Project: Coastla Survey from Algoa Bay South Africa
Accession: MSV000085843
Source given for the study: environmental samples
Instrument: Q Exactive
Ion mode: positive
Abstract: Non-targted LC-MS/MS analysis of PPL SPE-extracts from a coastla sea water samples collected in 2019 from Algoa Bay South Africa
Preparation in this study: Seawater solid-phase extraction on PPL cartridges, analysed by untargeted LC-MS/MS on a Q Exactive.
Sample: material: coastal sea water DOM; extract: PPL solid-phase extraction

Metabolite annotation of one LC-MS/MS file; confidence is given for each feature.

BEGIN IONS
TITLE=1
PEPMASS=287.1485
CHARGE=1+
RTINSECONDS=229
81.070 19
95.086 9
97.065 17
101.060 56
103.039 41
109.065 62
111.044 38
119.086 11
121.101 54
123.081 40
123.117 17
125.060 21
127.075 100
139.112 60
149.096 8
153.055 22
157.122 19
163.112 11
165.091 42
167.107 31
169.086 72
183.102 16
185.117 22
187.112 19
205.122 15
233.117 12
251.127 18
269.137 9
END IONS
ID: The ion is C14H23O6+.
Annotated peaks: m/z 233.117 C14H17O3+ | m/z 205.122 C13H17O2+ | m/z 187.112 C13H15O+ | m/z 185.117 C10H17O3+ | m/z 183.102 C10H15O3+ | m/z 169.086 C9H13O3+ | m/z 167.107 C10H15O2+ | m/z 165.091 C10H13O2+ | m/z 163.112 C11H15O+ | m/z 157.122 C9H17O2+ | m/z 153.055 C8H9O3+ | m/z 149.096 C10H13O+ | m/z 139.112 C9H15O+ | m/z 127.075 C7H11O2+ | m/z 125.060 C7H9O2+ | m/z 123.117 C9H15+ | m/z 119.086 C9H11+ | m/z 111.044 C6H7O2+ | m/z 109.065 C7H9O+ | m/z 103.039 C4H7O3+ | m/z 101.060 C5H9O2+ | m/z 97.065 C6H9O+ | m/z 95.086 C7H11+ | m/z 81.070 C6H9+

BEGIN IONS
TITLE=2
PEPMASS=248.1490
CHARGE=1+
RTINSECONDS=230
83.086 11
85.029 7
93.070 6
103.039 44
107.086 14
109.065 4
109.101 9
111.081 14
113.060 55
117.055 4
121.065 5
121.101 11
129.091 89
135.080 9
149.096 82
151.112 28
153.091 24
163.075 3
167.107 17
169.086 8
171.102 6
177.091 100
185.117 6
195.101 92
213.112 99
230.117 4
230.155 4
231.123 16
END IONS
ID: C11H22NO5+; most likely C11H18O5 as [M+NH4]+. No structure assigned.
Annotated peaks: m/z 231.123 C11H19O5+ | m/z 213.112 C11H17O4+ | m/z 195.101 C11H15O3+ | m/z 185.117 C10H17O3+ | m/z 177.091 C11H13O2+ | m/z 171.102 C9H15O3+ | m/z 169.086 C9H13O3+ | m/z 167.107 C10H15O2+ | m/z 153.091 C9H13O2+ | m/z 151.112 C10H15O+ | m/z 149.096 C10H13O+ | m/z 135.080 C9H11O+ | m/z 129.091 C7H13O2+ | m/z 121.065 C8H9O+ | m/z 117.055 C5H9O3+ | m/z 113.060 C6H9O2+ | m/z 111.081 C7H11O+ | m/z 109.101 C8H13+ | m/z 109.065 C7H9O+ | m/z 107.086 C8H11+ | m/z 103.039 C4H7O3+ | m/z 93.070 C7H9+ | m/z 85.029 C4H5O2+ | m/z 83.086 C6H11+

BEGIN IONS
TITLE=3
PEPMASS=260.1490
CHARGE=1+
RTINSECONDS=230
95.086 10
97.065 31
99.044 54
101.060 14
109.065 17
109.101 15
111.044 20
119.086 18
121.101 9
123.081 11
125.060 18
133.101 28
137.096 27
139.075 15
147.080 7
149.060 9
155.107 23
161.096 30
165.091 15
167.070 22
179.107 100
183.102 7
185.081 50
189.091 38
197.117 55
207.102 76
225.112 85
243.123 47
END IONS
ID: The ion is C12H22NO5+.
Annotated peaks: m/z 243.123 C12H19O5+ | m/z 225.112 C12H17O4+ | m/z 207.102 C12H15O3+ | m/z 197.117 C11H17O3+ | m/z 189.091 C12H13O2+ | m/z 185.081 C9H13O4+ | m/z 183.102 C10H15O3+ | m/z 179.107 C11H15O2+ | m/z 167.070 C9H11O3+ | m/z 165.091 C10H13O2+ | m/z 161.096 C11H13O+ | m/z 155.107 C9H15O2+ | m/z 149.060 C9H9O2+ | m/z 147.080 C10H11O+ | m/z 139.075 C8H11O2+ | m/z 133.101 C10H13+ | m/z 125.060 C7H9O2+ | m/z 119.086 C9H11+ | m/z 111.044 C6H7O2+ | m/z 109.101 C8H13+ | m/z 109.065 C7H9O+ | m/z 101.060 C5H9O2+ | m/z 99.044 C5H7O2+ | m/z 97.065 C6H9O+ | m/z 95.086 C7H11+

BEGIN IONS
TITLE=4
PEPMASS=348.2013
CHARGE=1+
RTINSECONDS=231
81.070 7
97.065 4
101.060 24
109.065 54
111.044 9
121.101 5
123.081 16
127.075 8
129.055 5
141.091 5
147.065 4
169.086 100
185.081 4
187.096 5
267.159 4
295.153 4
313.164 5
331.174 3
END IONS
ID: C16H30NO7+; most likely C16H26O7 as [M+NH4]+. No structure assigned.
Annotated peaks: m/z 267.159 C15H23O4+ | m/z 187.096 C9H15O4+ | m/z 185.081 C9H13O4+ | m/z 169.086 C9H13O3+ | m/z 147.065 C6H11O4+ | m/z 141.091 C8H13O2+ | m/z 129.055 C6H9O3+ | m/z 127.075 C7H11O2+ | m/z 111.044 C6H7O2+ | m/z 109.065 C7H9O+ | m/z 101.060 C5H9O2+ | m/z 81.070 C6H9+

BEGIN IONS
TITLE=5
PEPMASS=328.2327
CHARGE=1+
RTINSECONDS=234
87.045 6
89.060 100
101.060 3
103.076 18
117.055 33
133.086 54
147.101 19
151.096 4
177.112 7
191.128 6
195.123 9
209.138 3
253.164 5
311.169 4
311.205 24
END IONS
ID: C14H34NO7+; most likely C14H30O7 as [M+NH4]+. No structure assigned. Class: Organooxygen compounds.
Chance of each structure for C14H30O7 [M+NH4]+: OCCCOCCOCCOCCOCCOCCCO: 0.10 | OCCCOCCCOCCOCCOCCOCCO (in silico): 0.05 | CC(O)COC(C)COCCOCCOCCOCCO (in silico): 0.04 | not listed: 0.81
Annotated peaks: m/z 253.164 C11H25O6+ | m/z 195.123 C8H19O5+ | m/z 177.112 C8H17O4+ | m/z 147.101 C7H15O3+ | m/z 133.086 C6H13O3+ | m/z 117.055 C5H9O3+ | m/z 103.076 C5H11O2+ | m/z 89.060 C4H9O2+ | m/z 87.045 C4H7O2+

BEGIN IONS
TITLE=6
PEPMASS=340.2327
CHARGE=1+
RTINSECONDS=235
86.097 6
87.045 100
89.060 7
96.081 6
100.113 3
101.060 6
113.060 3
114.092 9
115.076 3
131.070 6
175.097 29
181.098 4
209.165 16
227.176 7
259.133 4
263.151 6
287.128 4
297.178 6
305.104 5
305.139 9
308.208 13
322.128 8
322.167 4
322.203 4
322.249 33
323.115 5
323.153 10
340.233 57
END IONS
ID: The ion is C15H34NO7+. This ion alone may not settle the call.
Annotated peaks: m/z 340.233 precursor | m/z 308.208 C14H30NO6+ | m/z 175.097 C8H15O4+ | m/z 131.070 C6H11O3+ | m/z 114.092 C6H12NO+ | m/z 101.060 C5H9O2+ | m/z 96.081 C6H10N+ | m/z 89.060 C4H9O2+ | m/z 87.045 C4H7O2+ | m/z 86.097 C5H12N+

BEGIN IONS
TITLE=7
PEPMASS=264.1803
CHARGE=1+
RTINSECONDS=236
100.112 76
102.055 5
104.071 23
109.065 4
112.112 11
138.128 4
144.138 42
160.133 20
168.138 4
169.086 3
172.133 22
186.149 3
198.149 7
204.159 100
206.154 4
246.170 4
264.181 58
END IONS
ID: The ion is C12H26NO5+. Class: Carboxylic acids and derivatives.
Annotated peaks: m/z 264.181 precursor | m/z 204.159 C10H22NO3+ | m/z 198.149 C11H20NO2+ | m/z 172.133 C9H18NO2+ | m/z 160.133 C8H18NO2+ | m/z 144.138 C8H18NO+ | m/z 112.112 C7H14N+ | m/z 104.071 C4H10NO2+ | m/z 102.055 C4H8NO2+ | m/z 100.112 C6H14N+

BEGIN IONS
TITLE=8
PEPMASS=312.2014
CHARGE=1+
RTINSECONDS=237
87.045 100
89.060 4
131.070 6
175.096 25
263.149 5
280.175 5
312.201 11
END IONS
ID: C13H30NO7+; most likely C13H26O7 as [M+NH4]+. No structure assigned. Class: Organooxygen compounds.
Chance of each structure for C13H26O7 [M+NH4]+: COCCOCCOCCOCCOCCOC(C)=O: 0.18 | 2-methoxy-1,4,7,10,13,16-hexaoxacyclooctadecane, COC1COCCOCCOCCOCCOCCO1: 0.07 | COCCOCCOCCOCCOCCOCC=O: 0.03 | not listed: 0.72
Annotated peaks: m/z 312.201 precursor | m/z 280.175 C12H26NO6+ | m/z 263.149 C12H23O6+ | m/z 131.070 C6H11O3+ | m/z 89.060 C4H9O2+ | m/z 87.045 C4H7O2+

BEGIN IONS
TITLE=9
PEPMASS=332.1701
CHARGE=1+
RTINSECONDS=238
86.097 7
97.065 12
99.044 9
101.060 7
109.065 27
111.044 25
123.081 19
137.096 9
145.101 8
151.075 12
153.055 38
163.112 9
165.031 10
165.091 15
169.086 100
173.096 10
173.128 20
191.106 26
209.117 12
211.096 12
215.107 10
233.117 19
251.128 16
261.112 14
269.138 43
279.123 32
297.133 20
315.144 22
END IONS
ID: C15H26NO7+; most likely C15H22O7 as [M+NH4]+. No structure assigned.
Annotated peaks: m/z 315.144 C15H23O7+ | m/z 297.133 C15H21O6+ | m/z 279.123 C15H19O5+ | m/z 269.138 C14H21O5+ | m/z 261.112 C15H17O4+ | m/z 251.128 C14H19O4+ | m/z 233.117 C14H17O3+ | m/z 215.107 C14H15O2+ | m/z 211.096 C11H15O4+ | m/z 209.117 C12H17O3+ | m/z 191.106 C12H15O2+ | m/z 173.096 C12H13O+ | m/z 169.086 C9H13O3+ | m/z 165.091 C10H13O2+ | m/z 163.112 C11H15O+ | m/z 153.055 C8H9O3+ | m/z 151.075 C9H11O2+ | m/z 145.101 C11H13+ | m/z 111.044 C6H7O2+ | m/z 109.065 C7H9O+ | m/z 101.060 C5H9O2+ | m/z 99.044 C5H7O2+ | m/z 97.065 C6H9O+

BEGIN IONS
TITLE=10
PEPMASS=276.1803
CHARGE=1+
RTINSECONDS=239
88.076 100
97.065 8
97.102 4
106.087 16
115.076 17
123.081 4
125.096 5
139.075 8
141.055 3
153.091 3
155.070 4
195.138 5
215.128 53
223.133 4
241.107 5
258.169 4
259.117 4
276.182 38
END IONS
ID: C13H26NO5+; most likely C13H25NO5 as [M+H]+. No structure assigned.
Chance of each structure for C13H25NO5 [M+H]+: O=C(O)CCCCCCCC(=O)OCCNCCO (in silico): 0.20 | not listed: 0.80
Annotated peaks: m/z 276.182 precursor | m/z 223.133 C13H19O3+ | m/z 215.128 C11H19O4+ | m/z 195.138 C12H19O2+ | m/z 139.075 C8H11O2+ | m/z 125.096 C8H13O+ | m/z 115.076 C6H11O2+ | m/z 106.087 C4H12NO2+ | m/z 97.102 C7H13+ | m/z 97.065 C6H9O+ | m/z 88.076 C4H10NO+

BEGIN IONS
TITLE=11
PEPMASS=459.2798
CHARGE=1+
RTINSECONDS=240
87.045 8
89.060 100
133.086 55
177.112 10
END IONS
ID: The ion is C20H43O11+. Class: Organooxygen compounds.
Annotated peaks: m/z 177.112 C8H17O4+ | m/z 133.086 C6H13O3+ | m/z 89.060 C4H9O2+ | m/z 87.045 C4H7O2+

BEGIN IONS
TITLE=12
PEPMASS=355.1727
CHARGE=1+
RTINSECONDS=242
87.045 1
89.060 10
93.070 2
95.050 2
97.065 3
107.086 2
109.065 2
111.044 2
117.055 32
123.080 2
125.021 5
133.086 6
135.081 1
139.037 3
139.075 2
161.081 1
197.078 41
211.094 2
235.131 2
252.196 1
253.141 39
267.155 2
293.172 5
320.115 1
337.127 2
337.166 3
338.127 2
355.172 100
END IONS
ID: C16H28NaO7+; most likely C16H28O7 as [M+Na]+. No structure assigned.
Annotated peaks: m/z 355.172 precursor | m/z 293.172 C15H26NaO4+ | m/z 253.141 C12H22NaO4+ | m/z 235.131 C12H20NaO3+ | m/z 211.094 C9H16NaO4+ | m/z 197.078 C8H14NaO4+ | m/z 139.075 C8H11O2+ | m/z 139.037 C5H8NaO3+ | m/z 133.086 C6H13O3+ | m/z 125.021 C4H6NaO3+ | m/z 117.055 C5H9O3+ | m/z 109.065 C7H9O+ | m/z 97.065 C6H9O+ | m/z 95.050 C6H7O+ | m/z 89.060 C4H9O2+

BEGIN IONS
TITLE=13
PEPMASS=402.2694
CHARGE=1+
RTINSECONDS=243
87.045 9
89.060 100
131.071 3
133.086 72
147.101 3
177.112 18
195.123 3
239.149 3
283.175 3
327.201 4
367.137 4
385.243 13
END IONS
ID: C17H40NO9+; most likely C17H36O9 as [M+NH4]+. No structure assigned. Class: Organooxygen compounds.
Annotated peaks: m/z 385.243 C17H37O9+ | m/z 177.112 C8H17O4+ | m/z 133.086 C6H13O3+ | m/z 89.060 C4H9O2+ | m/z 87.045 C4H7O2+

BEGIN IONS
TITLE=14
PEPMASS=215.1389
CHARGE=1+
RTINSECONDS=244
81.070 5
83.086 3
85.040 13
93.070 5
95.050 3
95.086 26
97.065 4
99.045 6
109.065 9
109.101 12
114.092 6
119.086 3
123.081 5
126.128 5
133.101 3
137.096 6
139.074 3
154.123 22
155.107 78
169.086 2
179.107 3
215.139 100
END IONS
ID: Ion formula probably C10H19N2O3+.
Annotated peaks: m/z 215.139 precursor | m/z 155.107 C9H15O2+ | m/z 154.123 C9H16NO+ | m/z 126.128 C8H16N+ | m/z 119.086 C9H11+ | m/z 114.092 C6H12NO+ | m/z 109.101 C8H13+ | m/z 109.065 C7H9O+ | m/z 99.045 C5H7O2+ | m/z 97.065 C6H9O+ | m/z 95.086 C7H11+ | m/z 95.050 C6H7O+ | m/z 93.070 C7H9+ | m/z 85.040 C3H5N2O+ | m/z 81.070 C6H9+

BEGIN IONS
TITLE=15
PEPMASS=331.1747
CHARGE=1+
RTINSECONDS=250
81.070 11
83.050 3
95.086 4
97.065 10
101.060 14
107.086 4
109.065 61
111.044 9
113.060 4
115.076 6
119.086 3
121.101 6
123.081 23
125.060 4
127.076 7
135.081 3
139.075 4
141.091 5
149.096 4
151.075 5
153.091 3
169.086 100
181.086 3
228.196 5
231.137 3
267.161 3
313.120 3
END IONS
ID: Ion formula probably C16H27O7+.
Annotated peaks: m/z 169.086 C9H13O3+ | m/z 151.075 C9H11O2+ | m/z 141.091 C8H13O2+ | m/z 127.076 C7H11O2+ | m/z 115.076 C6H11O2+ | m/z 113.060 C6H9O2+ | m/z 111.044 C6H7O2+ | m/z 109.065 C7H9O+ | m/z 101.060 C5H9O2+ | m/z 97.065 C6H9O+ | m/z 95.086 C7H11+ | m/z 81.070 C6H9+

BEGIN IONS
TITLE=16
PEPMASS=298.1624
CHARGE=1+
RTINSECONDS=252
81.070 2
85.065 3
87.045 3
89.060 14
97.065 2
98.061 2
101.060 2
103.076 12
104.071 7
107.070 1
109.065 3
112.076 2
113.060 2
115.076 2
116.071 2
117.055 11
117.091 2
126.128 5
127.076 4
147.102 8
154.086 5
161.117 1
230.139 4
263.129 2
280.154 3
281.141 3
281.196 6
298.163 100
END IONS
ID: C13H25NNaO5+; most likely C13H25NO5 as [M+Na]+. No structure assigned. This ion alone may not settle the call.
Annotated peaks: m/z 298.163 precursor | m/z 230.139 C11H20NO4+ | m/z 161.117 C8H17O3+ | m/z 154.086 C8H12NO2+ | m/z 147.102 C7H15O3+ | m/z 127.076 C7H11O2+ | m/z 126.128 C8H16N+ | m/z 117.091 C6H13O2+ | m/z 117.055 C5H9O3+ | m/z 116.071 C5H10NO2+ | m/z 115.076 C6H11O2+ | m/z 113.060 C6H9O2+ | m/z 112.076 C6H10NO+ | m/z 109.065 C7H9O+ | m/z 107.070 C4H11O3+ | m/z 104.071 C4H10NO2+ | m/z 103.076 C5H11O2+ | m/z 101.060 C5H9O2+ | m/z 98.061 C5H8NO+ | m/z 97.065 C6H9O+ | m/z 89.060 C4H9O2+ | m/z 87.045 C4H7O2+ | m/z 85.065 C5H9O+ | m/z 81.070 C6H9+

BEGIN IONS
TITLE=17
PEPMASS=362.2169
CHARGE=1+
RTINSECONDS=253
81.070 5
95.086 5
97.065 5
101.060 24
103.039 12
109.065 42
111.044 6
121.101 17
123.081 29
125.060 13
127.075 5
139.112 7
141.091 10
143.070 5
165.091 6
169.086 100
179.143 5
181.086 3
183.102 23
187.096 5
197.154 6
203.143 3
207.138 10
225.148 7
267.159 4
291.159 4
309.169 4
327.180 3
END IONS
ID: C17H32NO7+; most likely C17H28O7 as [M+NH4]+. No structure assigned.
Annotated peaks: m/z 267.159 C15H23O4+ | m/z 225.148 C13H21O3+ | m/z 197.154 C12H21O2+ | m/z 187.096 C9H15O4+ | m/z 183.102 C10H15O3+ | m/z 179.143 C12H19O+ | m/z 169.086 C9H13O3+ | m/z 165.091 C10H13O2+ | m/z 143.070 C7H11O3+ | m/z 141.091 C8H13O2+ | m/z 139.112 C9H15O+ | m/z 127.075 C7H11O2+ | m/z 125.060 C7H9O2+ | m/z 111.044 C6H7O2+ | m/z 109.065 C7H9O+ | m/z 103.039 C4H7O3+ | m/z 101.060 C5H9O2+ | m/z 97.065 C6H9O+ | m/z 95.086 C7H11+ | m/z 81.070 C6H9+

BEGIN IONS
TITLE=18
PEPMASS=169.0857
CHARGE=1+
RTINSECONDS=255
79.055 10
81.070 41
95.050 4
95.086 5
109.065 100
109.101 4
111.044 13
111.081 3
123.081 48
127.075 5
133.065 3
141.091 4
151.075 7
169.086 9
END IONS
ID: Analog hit: Vanylglycol | COc1cc(C(O)CO)ccc1O | [M+H-H2O]+ | delta +2.0157 | +H2. That gives C9H13O3+. The link is tentative. May be an in-source fragment of 17.
Annotated peaks: m/z 169.086 precursor | m/z 151.075 C9H11O2+ | m/z 127.075 C7H11O2+ | m/z 111.044 C6H7O2+ | m/z 109.065 C7H9O+ | m/z 95.050 C6H7O+ | m/z 81.070 C6H9+ | m/z 79.055 C6H7+

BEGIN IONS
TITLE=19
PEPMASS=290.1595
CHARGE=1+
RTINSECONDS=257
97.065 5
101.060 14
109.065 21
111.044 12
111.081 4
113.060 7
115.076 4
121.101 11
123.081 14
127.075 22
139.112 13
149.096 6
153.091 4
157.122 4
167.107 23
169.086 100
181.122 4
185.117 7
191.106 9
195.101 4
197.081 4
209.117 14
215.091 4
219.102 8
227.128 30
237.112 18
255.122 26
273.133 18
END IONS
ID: The ion is C13H24NO6+.
Annotated peaks: m/z 273.133 C13H21O6+ | m/z 255.122 C13H19O5+ | m/z 237.112 C13H17O4+ | m/z 227.128 C12H19O4+ | m/z 219.102 C13H15O3+ | m/z 215.091 C10H15O5+ | m/z 209.117 C12H17O3+ | m/z 197.081 C10H13O4+ | m/z 191.106 C12H15O2+ | m/z 185.117 C10H17O3+ | m/z 181.122 C11H17O2+ | m/z 169.086 C9H13O3+ | m/z 167.107 C10H15O2+ | m/z 153.091 C9H13O2+ | m/z 149.096 C10H13O+ | m/z 139.112 C9H15O+ | m/z 127.075 C7H11O2+ | m/z 113.060 C6H9O2+ | m/z 111.081 C7H11O+ | m/z 111.044 C6H7O2+ | m/z 109.065 C7H9O+ | m/z 101.060 C5H9O2+ | m/z 97.065 C6H9O+

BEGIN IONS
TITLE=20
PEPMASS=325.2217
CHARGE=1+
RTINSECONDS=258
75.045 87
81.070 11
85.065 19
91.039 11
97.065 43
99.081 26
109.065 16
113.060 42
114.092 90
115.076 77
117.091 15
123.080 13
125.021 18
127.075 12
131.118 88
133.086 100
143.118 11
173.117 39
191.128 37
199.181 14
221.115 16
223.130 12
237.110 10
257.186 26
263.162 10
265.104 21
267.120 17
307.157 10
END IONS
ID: C15H33O7+; most likely C15H32O7 as [M+H]+. No structure assigned.
Chance of each structure for C15H32O7 [M+H]+: CC(O)COCC(COCC(C)OCC(C)O)OCC(C)O: 0.10 | not listed: 0.90
Annotated peaks: m/z 191.128 C9H19O4+ | m/z 173.117 C9H17O3+ | m/z 133.086 C6H13O3+ | m/z 127.075 C7H11O2+ | m/z 117.091 C6H13O2+ | m/z 115.076 C6H11O2+ | m/z 113.060 C6H9O2+ | m/z 109.065 C7H9O+ | m/z 99.081 C6H11O+ | m/z 97.065 C6H9O+ | m/z 91.039 C3H7O3+ | m/z 85.065 C5H9O+ | m/z 81.070 C6H9+ | m/z 75.045 C3H7O2+
